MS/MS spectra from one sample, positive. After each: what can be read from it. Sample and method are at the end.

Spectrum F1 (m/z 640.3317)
277.1071 100 C15H17O5+
231.0999 92 C14H15O3+
143.0849 92 C11H11+
189.0909 71 C12H13O2+
259.0959 70 C15H15O4+
83.0484 68 C5H7O+
217.0851 66 C13H13O3+
199.0738 62 C13H11O2+
161.0954 46 C11H13O+
347.1486 41 C19H23O6+
215.1062 37 C14H15O2+
99.0798 35 C6H11O+
463.2316 31 C25H35O8+
71.0845 30 C5H11+
241.0851 29 C15H13O3+
205.0853 28 C12H13O3+
349.1648 26 C19H25O6+
171.0805 26 C12H11O+
249.1104 21 C14H17O4+
185.0955 21 C13H13O+
277.1389 19
251.0892 19 C13H15O5+
173.0950 18 C12H13O+
319.1539 17 C18H23O5+
259.1335 17 C16H19O3+
365.1586 14 C19H25O7+
213.0897 11 C14H13O2+
55.0536 10 C4H7+
271.1306 10 C17H19O3+
147.0787 9
190.0923 9
160.0882 9
275.1292 8
206.0875 8
188.1137 8
303.1226 8 C17H19O5+
-> Ion C32H50NO12+, likely [M+NH4]+ of C32H46O12; structure open. RT = 216 s.
Possible structures for C32H46O12 [M+NH4]+ (probability): 43% thapsigargicin, CC=C(C)C(=O)OC1C(C)=C2C(C1OC(=O)CCCCC)C(C)(OC(C)=O)CC(OC(=O)CCC)C1(O)C2OC(=O)C1(C)O; 7% CC=C(C)C(=O)OC1C(C)=C2C(C1OC(=O)CCCC)C(C)(OC(C)=O)CC(OC(=O)C(C)CC)C1(O)C2OC(=O)C1(C)O; 50% something else

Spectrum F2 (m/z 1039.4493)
195.0982 100 C9H16NaO3+
531.2199 42
83.0483 25 C5H7O+
431.1666 21
241.1027 13 C10H18NaO5+
195.0672 9
173.1156 9 C9H17O3+
391.1747 8 C21H27O7+
248.1021 7
215.0668 7 C11H12NaO3+
529.2036 6
231.0994 5
195.1505 4
255.1232 4 C13H19O5+
195.1706 4
250.1117 4
530.2059 3
429.1423 3
313.1015 3
391.4189 2
504.2095 2
291.1253 2
193.9998 2
646.0309 2
196.1070 2
219.0981 2
531.3342 2
532.2217 2
622.2148 1
432.0824 1
195.2053 1
531.5242 1
535.1261 1
431.3419 1
193.0810 1
292.7868 1
-> Composition C52H72NaO20+; not identified further. RT = 206 s.
Possible structures for C26H36O10 [2M+Na]+ (probability): 22% CC=C(C)C(=O)OC(c1cc(OC)c2c(c1)OCO2)C(C)OC(=O)C(C)(O)C(C)OC(=O)CC(C)C; 20% CC=C(C)C(=O)OC(c1cc(OC)c2c(c1)OCO2)C(C)OC(=O)C(C)(O)C(C)OC(=O)C(C)CC; 4% COc1cc(C(OC(=O)C=C(C)C)C(C)OC(=O)C(C)(O)C(C)OC(=O)CC(C)C)cc2c1OCO2; 54% something else

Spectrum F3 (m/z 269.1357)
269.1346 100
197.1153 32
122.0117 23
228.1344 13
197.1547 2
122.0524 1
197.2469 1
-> Ion C12H22NaO5+, likely [M+Na]+ of C12H22O5; structure open. Another ion of the same compound would help confirm this. RT = 99 s

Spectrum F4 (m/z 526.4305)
89.0592 100
133.0854 72
327.2014 55 C14H31O8+
177.1117 27
45.0329 26 C2H5O+
175.0964 8 C8H15O4+
239.1488 5 C10H23O6+
283.1739 4 C12H27O7+
327.2667 3
89.1065 3
309.1830 3
195.1250 3
133.1294 2
327.2946 2
397.7544 1
328.7051 1
177.1827 1
-> Ion C27H60NO8+, likely [M+NH4]+ of C27H56O8; structure open. RT = 235 s.
Possible structures for C27H56O8 [M+NH4]+ (probability): 19% CCCCCCCCCCCCCOCCOCCOCCOCCOCCOCCOCCO; 10% CCCCCCCCCCCC(C)OCCOCCOCCOCCOCCOCCOCCO (in silico); 71% something else

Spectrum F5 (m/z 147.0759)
56.0497 100 C3H6N+ (loss of C2H5NO3)
41.0384 35 C3H5+
84.0446 33 C4H6NO+ (loss of CH5NO2)
56.0871 4
44.0128 4 CH2NO+
42.0327 3
74.0234 2
55.0174 2
41.0621 2
57.0326 1 C3H5O+ (loss of C2H6N2O2)
46.9945 1
54.0338 1
45.0326 1
84.0901 1
-> Formula C5H10N2O3, ion [M+H]+. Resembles Glutamine (N=C(O)CCC(N)C(=O)O) but not peak for peak; possibly an isomer. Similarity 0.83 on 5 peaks. RT = 28 s

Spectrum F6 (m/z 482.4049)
283.1749 100 C12H27O7+
482.4023 47 precursor
89.0590 29
177.1107 15
133.0847 14
465.3778 9 C25H53O7+ (loss of NH3)
447.2834 5
283.2402 4
265.1596 2
283.9156 2
284.9459 1
465.8017 1
45.0317 1
89.1065 1
-> Ion C25H56NO7+, likely [M+NH4]+ of C25H52O7; structure open. RT = 241 s.
Possible structures for C25H52O7 [M+NH4]+ (probability): 20% CCCCCCCCCCCCCOCCOCCOCCOCCOCCOCCO; 10% CCCCCCCCCCCC(C)OCCOCCOCCOCCOCCOCCO (in silico); 70% something else

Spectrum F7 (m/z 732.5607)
570.5096 100 C34H68NO5+
732.5611 14 precursor
552.4972 11 C34H66NO4+
571.5144 9
603.4610 4 C37H63O6+
534.4882 2
46.0637 2
570.6295 2
570.9290 2
714.5521 2
570.7533 2
272.2592 1
571.0979 1
-> [M+H]+ of HexCer 34:1;O4, C40H77NO10. RT = 342 s

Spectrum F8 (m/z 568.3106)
57.0692 100 C4H9+
127.1110 61 C8H15O+
209.0792 14 C11H13O4+
109.1003 11 C8H13+
67.0531 8 C5H7+
243.1590 6 C13H23O4+
133.0646 5 C9H9O+
43.0535 5 C3H7+
147.0429 5 C9H7O2+
137.0597 5 C8H9O2+
99.0438 5 C5H7O2+
83.0477 4 C5H7O+
191.0685 4
219.1007 3
207.0641 3
235.0594 3
179.0679 3
149.0580 2
247.0981 2
127.1688 2
55.0534 2
59.0476 2
83.0854 2
289.1079 2
232.0697 2
81.0695 2
217.0836 2
41.0372 2
215.1620 2
177.0536 1
233.1179 1
43.0170 1
261.1131 1
115.0536 1
251.1298 1
245.0794 1
-> Ion C29H46NO10+, likely [M+NH4]+ of C29H42O10; structure open. RT = 268 s.
Possible structures for C29H42O10 [M+NH4]+ (probability): 35% Neohelmanthicin B, CC=C(C)C(=O)OC(c1cc(OC)c2c(c1)OCO2)C(C)OC(=O)C(C)(O)C(C)OC(=O)CCCCCCC; 65% something else

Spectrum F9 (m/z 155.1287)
155.1293 100 precursor
112.0870 17 C5H10N3+ (loss of C2H5N)
85.0759 14 C4H9N2+ (loss of C3H6N2)
58.0647 3 C3H8N+ (loss of C4H7N3)
126.1007 2
112.0506 1
56.0494 1 C3H6N+ (loss of C4H9N3)
112.1399 1
43.9169 1
85.1217 1
-> Ion C7H15N4+, likely [M+H]+ of C7H14N4; structure open. RT = 586 s.
Possible structures (probability): 35% 1,3,6,8-tetrazatricyclo[4.3.1.13,8]undecane, C1CN2CN3CN1CN(C2)C3 as [M+H]+; 13% 2-methyl-1,3,5,7-tetrazatricyclo[3.3.1.13,7]decane, CC1N2CN3CN(C2)CN1C3 as [M+H]+; 4% 1-methyl-3,5,7-triaza-1-azoniatricyclo[3.3.1.13,7]decane, C[N+]12CN3CN(CN(C3)C1)C2 as [M]+; 48% something else

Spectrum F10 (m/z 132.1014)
44.0487 100 C2H6N+ (loss of C4H8O2)
86.0960 95 C5H12N+ (loss of CH2O2)
41.0378 40 C3H5+ (loss of C3H9NO2)
69.0691 37 C5H9+ (loss of CH5NO2)
43.0536 30 C3H7+ (loss of C3H7NO2)
74.0229 11
58.0651 7
90.9029 6
46.0276 6
42.0328 5
46.9866 5
55.9333 4
57.0567 4
56.0484 3
55.0540 3
56.9641 3
56.9416 3
73.0643 2 C4H9O+ (loss of C2H5NO)
71.0469 2
84.0439 2
44.9787 2
41.0612 1
69.0998 1
71.0711 1
-> Formula C6H13NO2, ion [M+H]+. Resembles Leucine (CC(C)CC(N)C(=O)O) but not peak for peak; possibly an isomer. The isomer Isoleucine (CCC(C)C(N)C(=O)O) fits about as well. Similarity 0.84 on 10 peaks. RT = 31 s

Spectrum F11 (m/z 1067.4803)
209.1142 100 C10H18NaO3+
545.2354 95
83.0487 53 C5H7O+
445.1829 37
291.1224 26 C16H19O5+
187.1320 4 C10H19O3+
215.0707 4
546.2414 3
446.1841 3
186.2224 3
209.1879 2
209.0793 2
210.1139 2
216.0721 2
545.3230 2
545.7189 2
83.0941 2
873.4722 2
259.0549 2
545.6879 2
99.0447 2
261.1112 1
255.1210 1
187.2275 1
279.1238 1
210.1448 1
445.2660 1
204.9704 1
-> Composition C54H76NaO20+; not identified further. Class: Benzodioxoles. RT = 226 s

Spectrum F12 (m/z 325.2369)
55.0537 100 C4H7+
81.0691 62 C6H9+
67.0535 54 C5H7+
107.0843 32 C8H11+
43.0532 30 C3H7+
69.0690 29 C5H9+
79.0525 25
93.0692 20 C7H9+
41.0376 15 C3H5+
95.0856 14 C7H11+
57.0684 13
139.0051 12
71.0851 10 C5H11+
57.0330 9 C3H5O+
78.9865 8
56.9648 8
55.0169 8 C3H3O+
91.0528 8 C7H7+
119.0839 7
111.0792 7 C7H11O+
289.1450 7
83.0844 7 C6H11+
123.0133 6
143.0024 4
109.1021 4
105.0687 3
125.0950 3
81.1167 3
54.9386 2
79.0788 1
141.0037 1
237.0838 1
93.1045 1
95.1159 1
143.0174 1
-> Composition C19H33O4+; not identified further. RT = 225 s

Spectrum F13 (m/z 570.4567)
133.0856 100 C6H13O3+
371.2267 96 C16H35O9+
89.0595 91 C4H9O2+
177.1109 61 C8H17O4+
45.0332 57 C2H5O+
71.0853 16 C5H11+
89.0393 10 C7H5+
553.4258 10 C29H61O9+ (loss of NH3)
87.0425 9
283.1718 9
221.1380 8 C10H21O5+
134.0880 8
89.0856 6
455.8754 6
44.9005 5
372.4432 5
570.4562 4 precursor
133.1288 4
265.1600 4
131.0682 4
135.8807 3
526.2875 3
371.3011 3
371.7488 3
498.5546 3
532.1803 3
327.7476 2
547.2081 2
90.9599 2
217.1022 2
372.6555 2
89.1170 2
389.7648 2
492.0706 1
177.1745 1
482.2403 1
-> Ion C29H64NO9+, likely [M+NH4]+ of C29H60O9; structure open. Class: Organooxygen compounds. RT = 232 s.
Possible structures for C29H60O9 [M+NH4]+ (probability): 26% CCCCCCCCCCCC(C)OCCOCCOCCOCCOCCOCCOCCOCCO; 14% CCCCCCCCCCCCCOCCOCCOCCOCCOCCOCCOCCOCCO; 4% CCCCCCCCCCC(CC)OCCOCCOCCOCCOCCOCCOCCOCCO (in silico); 3% CCCCCCC(CCCCCC)OCCOCCOCCOCCOCCOCCOCCOCCO (in silico); 53% something else

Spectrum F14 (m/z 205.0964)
146.0601 100 C9H8NO+ (loss of C2H5NO)
118.0651 69 C8H8N+ (loss of C3H5NO2)
143.0728 14 C10H9N+•
144.0799 10 C10H10N+ (loss of CH3NO2)
132.0804 9 C9H10N+ (loss of C2H3NO2)
130.0644 8 C9H8N+ indolylmethyl (quinolinium)
159.0900 8 C10H11N2+ tryptophan immonium
117.0702 6 C9H9+ (loss of C2H4N2O2)
170.0586 6 C11H8NO+ (loss of H2O + NH3)
90.9775 5
91.0529 5 C7H7+
74.0216 5
79.0531 5
147.0631 4
127.0546 4
118.1220 4
118.1060 3
146.1219 2
146.1823 2
130.0875 2
146.1467 1
165.0704 1
-> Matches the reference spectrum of Tryptophan. Formula C11H12N2O2, ion [M+H]+, structure NC(Cc1c[nH]c2ccccc12)C(=O)O. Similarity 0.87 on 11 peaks. RT = 41 s

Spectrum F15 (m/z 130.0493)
56.0488 100 C3H6N+ (loss of C2H2O3)
84.0441 92 C4H6NO+ (loss of CH2O2)
68.9652 40
70.0659 29
41.0377 28 C3H5+ (loss of C2H3NO3)
98.9742 22
118.9189 21
43.0167 16 C2H3O+ (loss of C3H5NO2)
42.0326 15 C2H4N+ (loss of C3H4O3)
60.9371 13
130.0479 9
43.0530 9 C3H7+ (loss of C2HNO3)
55.9564 9
56.9638 8
59.9629 8
118.9386 5
88.1088 5
56.0691 5
85.0481 4
68.9962 3
118.9612 3
69.0083 2
84.0913 2
69.0163 2
60.9582 2
56.0863 2
55.9341 1
-> Composition C5H8NO3+; not identified further. RT = 34 s.
Possible structures for C5H7NO3 [M+H]+ (probability): 7% Pyroglutamic acid, O=C1CCC(C(=O)O)N1; 5% 4-Oxoproline, O=C1CNC(C(=O)O)C1; 88% something else

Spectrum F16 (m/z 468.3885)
283.1744 100 C12H27O7+
468.3877 37 precursor
133.0861 17
89.0591 15
45.0329 9 C2H5O+
284.1811 8
177.1122 8
451.3594 8 C24H51O7+ (loss of NH3)
149.0195 6
88.0747 6
169.0234 4
239.1476 4
281.7532 3
284.0714 3
283.0087 2
283.2581 2
271.1346 2
210.8259 2
422.1578 1
283.7980 1
133.1397 1
450.3586 1
284.7682 1
-> Ion C24H54NO7+, likely [M+NH4]+ of C24H50O7; structure open. RT = 212 s.
Possible structures for C24H50O7 [M+NH4]+ (probability): 45% Hexaethylene glycol monododecyl ether, CCCCCCCCCCCCOCCOCCOCCOCCOCCOCCO; 4% CCCCCCCCCCC(C)OCCOCCOCCOCCOCCOCCO (in silico); 3% CCCCCCCC(CCCC)OCCOCCOCCOCCOCCOCCO; 48% something else

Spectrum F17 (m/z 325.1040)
325.1042 100 precursor
215.0314 43 C10H8NaO4+
214.0234 16 C10H7NaO4+•
81.0680 2
143.9962 1
216.0338 1
214.2403 1
215.1025 1
323.3961 1
64.9772 1
215.8216 1
256.9096 1
213.9569 1
-> Ion C17H18NaO5+, likely [M+Na]+ of C17H18O5; structure open. RT = 197 s

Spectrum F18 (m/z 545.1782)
83.0479 100 C5H7O+
545.1781 69 precursor
291.1204 34
309.1000 11
209.0774 8
209.0554 8 C9H14KO3+
193.0868 8 C11H13O3+
156.9845 6
83.0945 4
199.2276 3
445.1227 3
457.8545 2
292.2487 2
83.1062 2
534.5750 1
-> Ion C26H34KO10+, likely [M+K]+ of C26H34O10; structure open. Class: Benzodioxoles. Another ion of the same compound would help confirm this. RT = 202 s

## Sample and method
Source: Thapsia garganica
Preparation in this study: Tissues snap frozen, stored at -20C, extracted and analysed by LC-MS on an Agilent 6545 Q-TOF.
Data set: Thapsia Chemical Defense
Keywords: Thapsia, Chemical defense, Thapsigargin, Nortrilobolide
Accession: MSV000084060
